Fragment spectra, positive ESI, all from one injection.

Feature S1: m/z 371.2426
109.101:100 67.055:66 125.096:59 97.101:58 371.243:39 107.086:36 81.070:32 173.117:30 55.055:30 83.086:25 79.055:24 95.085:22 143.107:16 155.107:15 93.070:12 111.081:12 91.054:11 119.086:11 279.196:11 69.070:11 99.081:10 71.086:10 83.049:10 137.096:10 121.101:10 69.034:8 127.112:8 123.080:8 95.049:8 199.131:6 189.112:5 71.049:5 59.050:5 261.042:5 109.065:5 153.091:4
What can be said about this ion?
C20H35O6+; most likely C20H34O6 as [M+H]+. No structure assigned. RT = 4.7 min.
Peak formulas, by exact mass: 371.243 C20H35O6+ precursor; 279.196 C17H27O3+ loss of C3H8O3; 189.112 C9H17O4+; 173.117 C9H17O3+; 155.107 C9H15O2+; 153.091 C9H13O2+; 143.107 C8H15O2+; 137.096 C9H13O+; 127.112 C8H15O+; 121.101 C9H13+; 119.086 C9H11+; 111.081 C7H11O+; 109.101 C8H13+; 109.065 C7H9O+; 107.086 C8H11+; 99.081 C6H11O+; 97.101 C7H13+; 95.085 C7H11+; 95.049 C6H7O+; 93.070 C7H9+; 91.054 C7H7+; 83.086 C6H11+; 83.049 C5H7O+; 81.070 C6H9+; 79.055 C6H7+; 71.086 C5H11+; 71.049 C4H7O+; 69.070 C5H9+; 69.034 C4H5O+; 67.055 C5H7+; 59.050 C3H7O+; 55.055 C4H7+

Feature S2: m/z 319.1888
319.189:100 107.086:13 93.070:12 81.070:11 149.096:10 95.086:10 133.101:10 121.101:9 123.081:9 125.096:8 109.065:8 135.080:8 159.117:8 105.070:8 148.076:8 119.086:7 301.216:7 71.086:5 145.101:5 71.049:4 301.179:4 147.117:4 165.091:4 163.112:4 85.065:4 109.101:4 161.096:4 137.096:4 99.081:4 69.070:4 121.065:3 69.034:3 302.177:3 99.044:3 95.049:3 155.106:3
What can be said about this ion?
The ion is C19H27O4+. RT = 4.7 min.
Peak formulas, by exact mass: 319.189 C19H27O4+ precursor; 301.179 C19H25O3+ loss of H2O; 165.091 C10H13O2+; 163.112 C11H15O+; 161.096 C11H13O+; 159.117 C12H15+; 155.106 C9H15O2+; 149.096 C10H13O+; 147.117 C11H15+; 145.101 C11H13+; 137.096 C9H13O+; 135.080 C9H11O+; 133.101 C10H13+; 121.101 C9H13+; 121.065 C8H9O+; 119.086 C9H11+; 109.101 C8H13+; 109.065 C7H9O+; 107.086 C8H11+; 105.070 C8H9+; 99.081 C6H11O+; 99.044 C5H7O2+; 95.086 C7H11+; 95.049 C6H7O+; 93.070 C7H9+; 85.065 C5H9O+; 81.070 C6H9+; 71.086 C5H11+; 71.049 C4H7O+; 69.070 C5H9+; 69.034 C4H5O+

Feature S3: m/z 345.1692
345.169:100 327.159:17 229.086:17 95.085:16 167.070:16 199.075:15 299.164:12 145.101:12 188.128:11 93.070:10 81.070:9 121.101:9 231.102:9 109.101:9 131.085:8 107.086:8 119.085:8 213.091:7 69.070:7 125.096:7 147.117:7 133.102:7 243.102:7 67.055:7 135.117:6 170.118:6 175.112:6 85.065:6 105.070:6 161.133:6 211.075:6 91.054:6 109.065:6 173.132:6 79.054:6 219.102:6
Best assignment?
The ion is C20H25O5+. RT = 4.8 min.
Peak formulas, by exact mass: 345.169 C20H25O5+ precursor; 327.159 C20H23O4+ loss of H2O; 299.164 C19H23O3+ loss of CH2O2; 243.102 C15H15O3+; 231.102 C14H15O3+; 229.086 C14H13O3+; 219.102 C13H15O3+; 213.091 C14H13O2+; 211.075 C14H11O2+; 199.075 C13H11O2+; 175.112 C12H15O+; 173.132 C13H17+; 167.070 C9H11O3+; 161.133 C12H17+; 147.117 C11H15+; 145.101 C11H13+; 135.117 C10H15+; 133.102 C10H13+; 131.085 C10H11+; 121.101 C9H13+; 119.085 C9H11+; 109.101 C8H13+; 109.065 C7H9O+; 107.086 C8H11+; 105.070 C8H9+; 95.085 C7H11+; 93.070 C7H9+; 91.054 C7H7+; 85.065 C5H9O+; 81.070 C6H9+; 79.054 C6H7+; 69.070 C5H9+; 67.055 C5H7+

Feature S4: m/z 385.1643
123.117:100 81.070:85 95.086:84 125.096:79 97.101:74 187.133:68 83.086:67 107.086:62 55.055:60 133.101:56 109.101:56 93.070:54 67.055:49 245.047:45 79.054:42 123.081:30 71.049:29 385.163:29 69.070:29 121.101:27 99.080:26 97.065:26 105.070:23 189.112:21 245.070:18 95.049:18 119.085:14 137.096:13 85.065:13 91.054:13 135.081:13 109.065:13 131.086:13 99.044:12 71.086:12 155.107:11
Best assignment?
Precursor ion composition C22H25O6+; no structure assigned. RT = 4.8 min.
Peak formulas, by exact mass: 385.163 C22H25O6+ precursor; 189.112 C9H17O4+; 187.133 C10H19O3+; 155.107 C9H15O2+; 137.096 C9H13O+; 135.081 C9H11O+; 133.101 C10H13+; 131.086 C10H11+; 123.117 C9H15+; 121.101 C9H13+; 119.085 C9H11+; 109.101 C8H13+; 109.065 C7H9O+; 107.086 C8H11+; 105.070 C8H9+; 99.080 C6H11O+; 99.044 C5H7O2+; 97.101 C7H13+; 97.065 C6H9O+; 95.086 C7H11+; 95.049 C6H7O+; 93.070 C7H9+; 91.054 C7H7+; 85.065 C5H9O+; 83.086 C6H11+; 81.070 C6H9+; 79.054 C6H7+; 71.086 C5H11+; 71.049 C4H7O+; 69.070 C5H9+; 67.055 C5H7+; 55.055 C4H7+

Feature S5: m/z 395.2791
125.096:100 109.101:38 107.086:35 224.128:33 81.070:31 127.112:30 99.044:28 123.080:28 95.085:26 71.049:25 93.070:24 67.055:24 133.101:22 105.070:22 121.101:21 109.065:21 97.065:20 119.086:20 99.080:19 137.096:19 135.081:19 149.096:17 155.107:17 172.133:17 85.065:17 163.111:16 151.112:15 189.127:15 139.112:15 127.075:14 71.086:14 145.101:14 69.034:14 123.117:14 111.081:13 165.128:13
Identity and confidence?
The ion is C23H39O5+. RT = 4.8 min.
Peak formulas, by exact mass: 189.127 C13H17O+; 165.128 C11H17O+; 163.111 C11H15O+; 155.107 C9H15O2+; 151.112 C10H15O+; 149.096 C10H13O+; 145.101 C11H13+; 139.112 C9H15O+; 137.096 C9H13O+; 135.081 C9H11O+; 133.101 C10H13+; 127.112 C8H15O+; 127.075 C7H11O2+; 123.117 C9H15+; 121.101 C9H13+; 119.086 C9H11+; 111.081 C7H11O+; 109.101 C8H13+; 109.065 C7H9O+; 107.086 C8H11+; 105.070 C8H9+; 99.080 C6H11O+; 99.044 C5H7O2+; 97.065 C6H9O+; 95.085 C7H11+; 93.070 C7H9+; 85.065 C5H9O+; 81.070 C6H9+; 71.086 C5H11+; 71.049 C4H7O+; 69.034 C4H5O+; 67.055 C5H7+

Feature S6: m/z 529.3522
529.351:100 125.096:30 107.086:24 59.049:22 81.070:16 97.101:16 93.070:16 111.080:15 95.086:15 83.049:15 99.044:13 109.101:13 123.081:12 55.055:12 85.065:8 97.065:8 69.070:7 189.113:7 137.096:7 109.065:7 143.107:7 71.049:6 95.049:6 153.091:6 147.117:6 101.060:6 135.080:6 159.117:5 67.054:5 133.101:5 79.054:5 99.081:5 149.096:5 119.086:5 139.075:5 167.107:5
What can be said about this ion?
Formula only (level 4): ion C32H49O6+; adduct uncertain. RT = 4.8 min.
Peak formulas, by exact mass: 529.351 C32H49O6+ precursor; 189.113 C9H17O4+; 167.107 C10H15O2+; 159.117 C12H15+; 153.091 C9H13O2+; 149.096 C10H13O+; 147.117 C11H15+; 143.107 C8H15O2+; 139.075 C8H11O2+; 137.096 C9H13O+; 135.080 C9H11O+; 133.101 C10H13+; 119.086 C9H11+; 111.080 C7H11O+; 109.101 C8H13+; 109.065 C7H9O+; 107.086 C8H11+; 101.060 C5H9O2+; 99.081 C6H11O+; 99.044 C5H7O2+; 97.101 C7H13+; 97.065 C6H9O+; 95.086 C7H11+; 95.049 C6H7O+; 93.070 C7H9+; 85.065 C5H9O+; 83.049 C5H7O+; 81.070 C6H9+; 79.054 C6H7+; 71.049 C4H7O+; 69.070 C5H9+; 67.054 C5H7+; 59.049 C3H7O+; 55.055 C4H7+

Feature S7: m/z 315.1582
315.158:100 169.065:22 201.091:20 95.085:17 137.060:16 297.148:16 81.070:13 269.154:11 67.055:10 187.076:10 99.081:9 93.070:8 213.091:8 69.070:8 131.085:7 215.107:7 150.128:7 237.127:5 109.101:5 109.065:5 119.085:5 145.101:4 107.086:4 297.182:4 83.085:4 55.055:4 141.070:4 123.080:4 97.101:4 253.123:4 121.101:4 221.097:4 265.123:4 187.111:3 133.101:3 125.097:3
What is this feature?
The ion is C19H23O4+. RT = 4.9 min.
Peak formulas, by exact mass: 315.158 C19H23O4+ precursor; 297.148 C19H21O3+ loss of H2O; 269.154 C18H21O2+ loss of CH2O2; 265.123 C18H17O2+ loss of CH6O2; 253.123 C17H17O2+ loss of C2H6O2; 237.127 C17H17O+ loss of C2H6O3; 221.097 C16H13O+ loss of C3H10O3; 215.107 C14H15O2+; 213.091 C14H13O2+; 201.091 C13H13O2+; 187.111 C13H15O+; 187.076 C12H11O2+; 169.065 C12H9O+; 145.101 C11H13+; 141.070 C11H9+; 137.060 C8H9O2+; 133.101 C10H13+; 131.085 C10H11+; 121.101 C9H13+; 119.085 C9H11+; 109.101 C8H13+; 109.065 C7H9O+; 107.086 C8H11+; 99.081 C6H11O+; 97.101 C7H13+; 95.085 C7H11+; 93.070 C7H9+; 83.085 C6H11+; 81.070 C6H9+; 69.070 C5H9+; 67.055 C5H7+; 55.055 C4H7+

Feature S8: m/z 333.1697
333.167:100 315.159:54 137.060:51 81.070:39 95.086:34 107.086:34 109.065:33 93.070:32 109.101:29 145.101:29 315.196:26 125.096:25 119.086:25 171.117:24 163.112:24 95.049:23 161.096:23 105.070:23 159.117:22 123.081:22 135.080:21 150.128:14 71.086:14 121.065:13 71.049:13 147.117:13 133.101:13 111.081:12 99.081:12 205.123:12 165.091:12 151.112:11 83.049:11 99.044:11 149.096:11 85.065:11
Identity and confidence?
Tentative composition C19H25O5+. RT = 4.9 min.
Peak formulas, by exact mass: 333.167 C19H25O5+ precursor; 315.159 C19H23O4+ loss of H2O; 205.123 C13H17O2+; 171.117 C13H15+; 165.091 C10H13O2+; 163.112 C11H15O+; 161.096 C11H13O+; 159.117 C12H15+; 151.112 C10H15O+; 149.096 C10H13O+; 147.117 C11H15+; 145.101 C11H13+; 137.060 C8H9O2+; 135.080 C9H11O+; 133.101 C10H13+; 121.065 C8H9O+; 119.086 C9H11+; 111.081 C7H11O+; 109.101 C8H13+; 109.065 C7H9O+; 107.086 C8H11+; 105.070 C8H9+; 99.081 C6H11O+; 99.044 C5H7O2+; 95.086 C7H11+; 95.049 C6H7O+; 93.070 C7H9+; 85.065 C5H9O+; 83.049 C5H7O+; 81.070 C6H9+; 71.086 C5H11+; 71.049 C4H7O+

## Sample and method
Mass spectrometer: Q Exactive
Study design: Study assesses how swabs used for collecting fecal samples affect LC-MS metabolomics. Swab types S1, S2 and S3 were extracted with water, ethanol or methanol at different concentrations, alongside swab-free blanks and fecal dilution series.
Sample metadata: run type: blank; method: C18 RP-UHPLC Q Exactive positive
Title: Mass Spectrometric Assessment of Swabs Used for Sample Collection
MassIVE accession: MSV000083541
